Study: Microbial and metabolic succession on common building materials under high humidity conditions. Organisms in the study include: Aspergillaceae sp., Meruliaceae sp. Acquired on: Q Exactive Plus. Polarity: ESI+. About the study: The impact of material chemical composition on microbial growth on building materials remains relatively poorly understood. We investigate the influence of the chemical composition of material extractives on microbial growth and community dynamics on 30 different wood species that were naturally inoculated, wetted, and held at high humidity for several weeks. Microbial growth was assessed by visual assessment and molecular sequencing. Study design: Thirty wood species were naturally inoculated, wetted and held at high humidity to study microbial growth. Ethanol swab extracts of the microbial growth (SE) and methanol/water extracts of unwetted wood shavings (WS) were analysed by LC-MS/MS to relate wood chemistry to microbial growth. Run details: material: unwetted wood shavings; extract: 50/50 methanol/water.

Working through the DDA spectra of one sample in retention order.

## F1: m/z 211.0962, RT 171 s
1) 81.0332,53 [C5H5O+]
2) 96.0443,67
3) 105.0333,166 [C7H5O+]
4) 140.0341,92
5) 149.0595,405 [C9H9O2+]
6) 151.0751,999 [C9H11O2+]
7) 152.0788,64
8) 162.0671,297 [C10H10O2+•]
9) 165.0909,87 [C10H13O2+]
10) 167.0701,136 [C9H11O3+]
11) 189.0138,61
12) 193.0492,60
13) 193.0854,177 [C11H13O3+]
-> C11H15O4+; most likely C11H14O4 as [M+H]+. No structure assigned.
Structure candidates for C11H14O4 [M+H]+, most likely first: COc1ccc(CCC(=O)O)cc1OC (0.49) | COc1ccc(C2OC2CO)cc1OC (in silico) (0.03) | other (0.48)

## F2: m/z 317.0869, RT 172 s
1) 111.0439,111 [C6H7O2+]
2) 137.0231,999 [C7H5O3+]
3) 155.0338,136 [C7H7O4+]
-> C13H17O9+; most likely C13H16O9 as [M+H]+. No structure assigned.

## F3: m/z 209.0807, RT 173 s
1) 59.0494,999 [C3H7O+]
2) 73.0646,255 [C4H9O+]
3) 84.9597,581
4) 93.0699,107 [C7H9+]
5) 96.0442,334
6) 97.0282,107 [C5H5O2+]
7) 101.0598,123 [C5H9O2+]
8) 103.0542,138 [C8H7+]
9) 121.0648,479 [C8H9O+]
10) 140.0343,281
11) 145.0286,132 [C9H5O2+]
12) 149.0593,452 [C9H9O2+]
13) 151.0756,134 [C9H11O2+]
14) 177.0548,732 [C10H9O3+]
15) 178.0625,282 [C10H10O3+•]
16) 181.0856,136 [C10H13O3+]
17) 191.0704,247 [C11H11O3+]
18) 209.0800,389 [C11H13O4+ precursor]
-> The ion is C11H13O4+.
Structure candidates for C11H12O4 [M+H]+, most likely first: Sinapaldehyde, COc1cc(C=CC=O)cc(OC)c1O (0.19) | Methyl ferulate, COC(=O)C=Cc1ccc(O)c(OC)c1 (0.06) | other (0.75)

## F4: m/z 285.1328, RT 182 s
1) 62.9995,122
2) 98.9840,137
3) 121.0647,129 [C8H9O+]
4) 124.9997,99
5) 149.0593,474 [C9H9O2+]
6) 160.9756,90
7) 161.0957,147 [C11H13O+]
8) 167.0699,999 [C9H11O3+]
9) 181.0856,765 [C10H13O3+]
10) 211.0963,105 [C11H15O4+]
11) 223.8679,82
-> C14H21O6+; most likely C14H20O6 as [M+H]+. No structure assigned.

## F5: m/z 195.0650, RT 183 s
1) 81.0334,999 [C5H5O+]
2) 89.0597,153
3) 107.0489,124 [C7H7O+]
4) 109.0282,262 [C6H5O2+]
5) 109.9587,142
6) 113.9402,188
7) 113.9634,127
8) 125.0596,475 [C7H9O2+]
9) 126.9722,94
10) 135.0439,156 [C8H7O2+]
11) 149.0595,455 [C9H9O2+]
12) 153.0544,951 [C8H9O3+]
13) 163.0389,154 [C9H7O3+]
14) 163.0752,580
15) 177.0544,104 [C10H9O3+]
16) 177.0910,194
17) 177.1638,152
18) 195.0652,140 [C10H11O4+ precursor]
-> The ion is C10H11O4+.

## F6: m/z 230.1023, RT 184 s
1) 72.0806,42
2) 96.9605,113
3) 125.0598,128 [C7H9O2+]
4) 128.9508,66
5) 149.0595,879 [C9H9O2+]
6) 150.0629,45
7) 151.0389,40 [C8H7O3+]
8) 153.0544,999 [C8H9O3+]
9) 154.0574,51
10) 167.0700,191 [C9H11O3+]
11) 177.0551,44 [C10H9O3+]
12) 183.1122,55
13) 189.0212,43
14) 195.0649,470 [C10H11O4+]
-> C10H16NO5+; most likely C10H12O5 as [M+NH4]+. No structure assigned.

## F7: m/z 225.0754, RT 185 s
1) 73.0646,67 [C4H9O+]
2) 95.0491,52 [C6H7O+]
3) 98.9611,54
4) 99.9690,193
5) 113.9636,149
6) 114.9560,62
7) 117.9796,90
8) 123.0443,85 [C7H7O2+]
9) 137.9638,90
10) 141.9587,135
11) 143.9589,149
12) 149.0229,131 [C8H5O3+]
13) 150.0267,208
14) 155.0701,125 [C8H11O3+]
15) 179.0700,999 [C10H11O3+]
16) 180.0746,57
17) 183.0649,194 [C9H11O4+]
18) 207.0646,118 [C11H11O4+]
-> C11H13O5+; most likely C11H12O5 as [M+H]+. No structure assigned.

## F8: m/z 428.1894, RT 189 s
1) 98.9840,123
2) 137.0595,999 [C8H9O2+]
3) 147.0442,64 [C9H7O2+]
4) 161.0596,142 [C10H9O2+]
5) 162.0679,53
6) 191.0706,65 [C11H11O3+]
7) 203.0697,378 [C12H11O3+]
8) 221.0809,45 [C12H13O4+]
9) 297.1118,57 [C18H17O4+]
-> C20H30NO9+; most likely C20H26O9 as [M+NH4]+. No structure assigned.
Structure candidates for C20H26O9 [M+NH4]+, most likely first: COc1cc(C(O)C(CO)Oc2ccc(C(O)C(O)CO)cc2OC)ccc1O (0.49) | other (0.51)

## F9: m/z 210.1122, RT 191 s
1) 59.0492,77 [C3H7O+]
2) 96.0443,66 [C5H6NO+]
3) 105.0335,159 [C7H5O+]
4) 121.0647,46 [C8H9O+]
5) 122.0236,198 [C6H4NO2+]
6) 137.0595,132 [C8H9O2+]
7) 140.0340,999 [C6H6NO3+]
8) 149.0594,447 [C9H9O2+]
9) 151.0750,89 [C9H11O2+]
10) 165.0542,42 [C9H9O3+]
11) 167.0699,97 [C9H11O3+]
12) 177.0541,120
13) 193.0492,41
14) 210.1122,433 [C11H16NO3+ precursor]
-> C11H16NO3+; most likely C11H15NO3 as [M+H]+. No structure assigned.
Structure candidates for C11H15NO3 [M+H]+, most likely first: CC(C)CCOC(=O)c1cccnc1O (in silico) (0.19) | pentyl 2-oxo-1H-pyridine-3-carboxylate, CCCCCOC(=O)c1ccc[nH]c1=O (0.03) | other (0.78)

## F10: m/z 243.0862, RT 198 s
1) 137.0598,115 [C8H9O2+]
2) 155.0700,69 [C8H11O3+]
3) 165.0548,65 [C9H9O3+]
4) 179.0700,999 [C10H11O3+]
5) 180.0736,68
6) 183.0650,120 [C9H11O4+]
7) 197.0809,92 [C10H13O4+]
8) 207.0647,44 [C11H11O4+]
-> C11H15O6+; most likely C11H14O6 as [M+H]+. No structure assigned.

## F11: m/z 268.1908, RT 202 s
1) 97.9103,46
2) 98.9842,251
3) 131.1661,41
4) 161.0963,90
5) 163.0765,43
6) 177.0908,569
7) 195.1014,999 [C11H15O3+]
-> The ion is C15H26NO3+.

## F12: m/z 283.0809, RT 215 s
1) 81.0333,149 [C5H5O+]
2) 95.0487,45 [C6H7O+]
3) 109.0277,41 [C6H5O2+]
4) 121.0283,999 [C7H5O2+]
5) 139.0390,148 [C7H7O3+]
6) 237.0442,116
7) 255.0543,51
-> The ion is C13H15O7+.

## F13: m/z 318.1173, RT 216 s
1) 51.0600,44
2) 62.0027,45
3) 81.0334,78 [C5H5O+]
4) 121.0281,999 [C7H5O2+]
5) 137.0596,77 [C8H9O2+]
6) 139.0385,278 [C7H7O3+]
7) 153.0545,90 [C8H9O3+]
8) 157.0493,59 [C7H9O4+]
9) 265.0705,254 [C13H13O6+]
-> C13H20NO8+; most likely C13H16O8 as [M+NH4]+. No structure assigned.

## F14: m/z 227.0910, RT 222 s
1) 93.0698,82 [C7H9+]
2) 96.9608,133
3) 99.9693,138
4) 101.9644,118
5) 105.9347,82
6) 113.9636,81
7) 121.0648,92 [C8H9O+]
8) 128.9500,134
9) 131.0491,79 [C9H7O+]
10) 137.0598,81 [C8H9O2+]
11) 143.9589,97
12) 145.9295,442
13) 145.9542,111
14) 149.0594,214 [C9H9O2+]
15) 163.9400,456
16) 167.0700,999 [C9H11O3+]
17) 168.0732,80
18) 177.0544,377 [C10H9O3+]
-> C11H15O5+; most likely C11H14O5 as [M+H]+. No structure assigned.

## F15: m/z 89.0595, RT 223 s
1) 56.9651,210
2) 61.0285,999 [C2H5O2+]
3) 70.0649,60
4) 72.0442,186
5) 72.0806,48
6) 89.0596,63 [C4H9O2+ precursor]
-> The ion is C4H9O2+. May be an in-source fragment.

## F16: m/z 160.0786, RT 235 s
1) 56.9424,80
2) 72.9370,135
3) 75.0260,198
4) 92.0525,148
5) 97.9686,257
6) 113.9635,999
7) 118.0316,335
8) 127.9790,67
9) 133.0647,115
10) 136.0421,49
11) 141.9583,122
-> Unknown.

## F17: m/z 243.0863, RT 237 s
1) 95.0489,98 [C6H7O+]
2) 109.0643,113 [C7H9O+]
3) 123.0438,149 [C7H7O2+]
4) 130.9659,72
5) 133.0283,124 [C8H5O2+]
6) 137.0591,205 [C8H9O2+]
7) 140.0467,999 [C7H8O3+•]
8) 147.0437,98 [C9H7O2+]
9) 155.0701,866 [C8H11O3+]
10) 156.0739,78
11) 165.0547,194 [C9H9O3+]
12) 179.0703,145 [C10H11O3+]
13) 180.0410,158 [C9H8O4+•]
14) 181.0493,743 [C9H9O4+]
15) 193.0492,342 [C10H9O4+]
16) 195.0653,188 [C10H11O4+]
17) 207.0652,371 [C11H11O4+]
18) 225.0766,105 [C11H13O5+]
-> C11H15O6+; most likely C11H14O6 as [M+H]+. No structure assigned.
Structure candidates for C11H14O6 [M+H]+, most likely first: 2,3-dihydroxy-1-(4-hydroxy-3,5-dimethoxyphenyl)propan-1-one, COc1cc(C(=O)C(O)CO)cc(OC)c1O (0.48) | methyl 2-hydroxy-2-(4-hydroxy-3,5-dimethoxyphenyl)acetate, COC(=O)C(O)c1cc(OC)c(O)c(OC)c1 (0.04) | other (0.48)

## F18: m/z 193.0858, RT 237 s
1) 59.0493,999 [C3H7O+]
2) 105.0696,46 [C8H9+]
3) 107.9596,204
4) 133.0646,64 [C9H9O+]
5) 143.0342,80
6) 147.0438,54 [C9H7O2+]
7) 151.9494,125
8) 161.0598,112 [C10H9O2+]
9) 193.0855,226 [C11H13O3+ precursor]
-> The ion is C11H13O3+.

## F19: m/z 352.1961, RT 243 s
1) 67.0541,71 [C5H7+]
2) 93.0697,73 [C7H9+]
3) 95.0853,999 [C7H11+]
4) 109.1011,231 [C8H13+]
5) 119.0852,70 [C9H11+]
6) 137.0958,599 [C9H13O+]
7) 155.1062,627 [C9H15O2+]
8) 208.9894,42
-> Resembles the [M+NH4]+ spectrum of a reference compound (CC1=C(COC2OC(CO)C(O)C(O)C2O)C(C(CO)C(=O)O)CC1, m/z 380.1915); the precursor differs by -CO. (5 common, 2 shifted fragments) Formula C15H26O8, [M+NH4]+. The formula is firmer than the structure.

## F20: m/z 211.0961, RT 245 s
1) 59.0494,161 [C3H7O+]
2) 105.0334,97 [C7H5O+]
3) 149.0594,236 [C9H9O2+]
4) 167.0701,999 [C9H11O3+]
5) 168.0739,54
-> The ion is C11H15O4+.

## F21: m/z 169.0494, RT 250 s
1) 81.0698,55 [C6H9+]
2) 93.0698,119
3) 96.9607,88
4) 107.0854,126
5) 107.9597,65
6) 109.0283,92 [C6H5O2+]
7) 109.1009,48
8) 111.0440,49 [C6H7O2+]
9) 123.1166,70
10) 125.0595,41 [C7H9O2+]
11) 126.0311,45
12) 127.0390,51 [C6H7O3+]
13) 128.9505,235
14) 133.1009,74
15) 141.0544,457 [C7H9O3+]
16) 151.0387,109 [C8H7O3+]
17) 151.1113,38
18) 169.0492,999 [C8H9O4+ precursor]
-> C8H9O4+; most likely C8H8O4 as [M+H]+. No structure assigned.
Structure candidates for C8H8O4 [M+H]+, most likely first: 2,6-Dimethoxyquinone, COC1=CC(=O)C=C(OC)C1=O (0.16) | 2,5-Dimethoxy-1,4-benzoquinone, COC1=CC(=O)C(OC)=CC1=O (0.10) | 4,5-dimethoxycyclohexa-3,5-diene-1,2-dione, COC1=CC(=O)C(=O)C=C1OC (0.04) | 3,5-dimethoxycyclohexa-3,5-diene-1,2-dione, COC1=CC(=O)C(=O)C(OC)=C1 (0.04) | other (0.66)

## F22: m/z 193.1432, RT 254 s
1) 59.0493,999 [C3H7O+]
2) 107.9596,180
3) 135.0441,53
4) 147.0228,48
5) 151.9493,67
-> C9H21O4+; most likely C9H20O4 as [M+H]+. No structure assigned. Class: Organooxygen compounds.
Structure candidates for C9H20O4 [M+H]+, most likely first: 2-[2-(2-hydroxypropoxy)propoxy]propan-1-ol, CC(O)COC(C)COC(C)CO (0.26) | 3-[3-(3-hydroxypropoxy)propoxy]propan-1-ol, OCCCOCCCOCCCO (0.03) | other (0.71)

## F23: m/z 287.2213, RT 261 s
1) 63.9771,59
2) 69.0699,999 [C5H9+]
3) 75.0258,69
4) 75.0439,68 [C3H7O2+]
5) 95.0486,62 [C6H7O+]
6) 98.9839,127
7) 107.0490,142 [C7H7O+]
8) 111.1167,619 [C8H15+]
9) 119.0854,698 [C9H11+]
10) 124.9996,144
11) 135.0804,307 [C9H11O+]
12) 137.0236,100
13) 137.0595,125 [C8H9O2+]
14) 160.9764,106
15) 233.0803,283
16) 250.2127,69
17) 268.8408,82
-> C16H30O4, seen as [M+H]+; assigned to 2,2,4-Trimethyl-1,3-pentadienol diisobutyrate, CC(C)C(=O)OCC(C)(C)C(OC(=O)C(C)C)C(C)C. Class: Carboxylic acids and derivatives.
Structure candidates for C16H30O4 [M+H]+, most likely first: 2,2,4-Trimethyl-1,3-pentadienol diisobutyrate, CC(C)C(=O)OCC(C)(C)C(OC(=O)C(C)C)C(C)C (0.92) | other (0.08)

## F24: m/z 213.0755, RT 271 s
1) 81.0333,252 [C5H5O+]
2) 81.0698,119 [C6H9+]
3) 84.9595,541
4) 95.0857,214 [C7H11+]
5) 109.0282,125 [C6H5O2+]
6) 125.0595,263 [C7H9O2+]
7) 135.0434,103 [C8H7O2+]
8) 137.0592,126 [C8H9O2+]
9) 138.0549,118
10) 141.0541,324 [C7H9O3+]
11) 151.0389,364 [C8H7O3+]
12) 153.0546,115 [C8H9O3+]
13) 154.9665,382
14) 165.0549,239 [C9H9O3+]
15) 167.0337,999 [C8H7O4+]
16) 167.0698,429 [C9H11O3+]
17) 195.0649,664 [C10H11O4+]
18) 213.0760,328 [C10H13O5+ precursor]
-> C10H13O5+; most likely C10H12O5 as [M+H]+. No structure assigned. Class: Organooxygen compounds.

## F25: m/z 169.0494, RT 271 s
1) 81.0334,62 [C5H5O+]
2) 81.0697,97 [C6H9+]
3) 93.0698,238
4) 96.9608,95
5) 107.0854,244
6) 107.9599,83
7) 109.0283,276 [C6H5O2+]
8) 109.0649,58
9) 109.1009,92
10) 123.1166,133
11) 126.0310,104 [C6H6O3+•]
12) 127.0389,70 [C6H7O3+]
13) 128.9506,242
14) 133.1010,173
15) 141.0544,739 [C7H9O3+]
16) 151.0387,104 [C8H7O3+]
17) 151.1118,63
18) 169.0493,999 [C8H9O4+ precursor]
-> C8H9O4+; most likely C8H8O4 as [M+H]+. No structure assigned.
Structure candidates for C8H8O4 [M+H]+, most likely first: 2,6-Dimethoxyquinone, COC1=CC(=O)C=C(OC)C1=O (0.16) | 2,5-Dimethoxy-1,4-benzoquinone, COC1=CC(=O)C(OC)=CC1=O (0.10) | 4,5-dimethoxycyclohexa-3,5-diene-1,2-dione, COC1=CC(=O)C(=O)C=C1OC (0.04) | 3,5-dimethoxycyclohexa-3,5-diene-1,2-dione, COC1=CC(=O)C(=O)C(OC)=C1 (0.04) | other (0.66)

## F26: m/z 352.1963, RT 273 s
1) 67.0540,46 [C5H7+]
2) 93.0698,120 [C7H9+]
3) 95.0855,999 [C7H11+]
4) 109.1011,217 [C8H13+]
5) 119.0856,67 [C9H11+]
6) 137.0960,491 [C9H13O+]
7) 155.1065,451 [C9H15O2+]
8) 173.1171,60
-> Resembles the [M+NH4]+ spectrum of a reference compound (CC1=C(COC2OC(CO)C(O)C(O)C2O)C(C(CO)C(=O)O)CC1, m/z 380.1915); the precursor differs by -CO. 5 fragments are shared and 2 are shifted. That gives C15H26O8 ([M+NH4]+). The link is tentative.

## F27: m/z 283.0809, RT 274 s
1) 81.0333,58 [C5H5O+]
2) 95.0489,49 [C6H7O+]
3) 97.0281,66 [C5H5O2+]
4) 107.0489,57 [C7H7O+]
5) 121.0282,999 [C7H5O2+]
6) 139.0390,163 [C7H7O3+]
7) 150.1348,40
8) 151.0387,691 [C8H7O3+]
9) 219.0653,168 [C12H11O4+]
10) 235.0598,374 [C12H11O5+]
11) 283.0798,44 [C13H15O7+ precursor]
-> The ion is C13H15O7+.

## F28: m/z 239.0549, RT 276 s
1) 59.0493,415 [C3H7O+]
2) 91.0541,64 [C7H7+]
3) 103.0753,288
4) 105.0334,999 [C7H5O+]
5) 131.0491,123 [C9H7O+]
6) 149.0603,191 [C9H9O2+]
7) 159.0441,114 [C10H7O2+]
8) 163.0752,807
9) 175.0389,97 [C10H7O3+]
10) 177.0542,433 [C10H9O3+]
11) 179.0336,125 [C9H7O4+]
12) 203.0336,187 [C11H7O4+]
13) 221.0444,179 [C11H9O5+]
-> C11H11O6+; most likely C11H10O6 as [M+H]+. No structure assigned.
Structure candidates for C11H10O6 [M+H]+, most likely first: 2-benzoyl-2-hydroxybutanedioic acid, O=C(O)CC(O)(C(=O)O)C(=O)c1ccccc1 (0.15) | other (0.85)

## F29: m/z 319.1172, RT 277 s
1) 79.0847,42
2) 85.8647,41
3) 97.0287,44 [C5H5O2+]
4) 121.0283,208 [C7H5O2+]
5) 133.0283,174 [C8H5O2+]
6) 137.0595,999 [C8H9O2+]
7) 139.0394,47 [C7H7O3+]
8) 151.0387,577 [C8H7O3+]
9) 157.0498,60 [C7H9O4+]
10) 163.0387,45 [C9H7O3+]
11) 167.0702,873 [C9H11O3+]
12) 172.9949,49
13) 196.0816,43
-> C17H19O6+; most likely C17H18O6 as [M+H]+. No structure assigned. Class: Stilbenes.
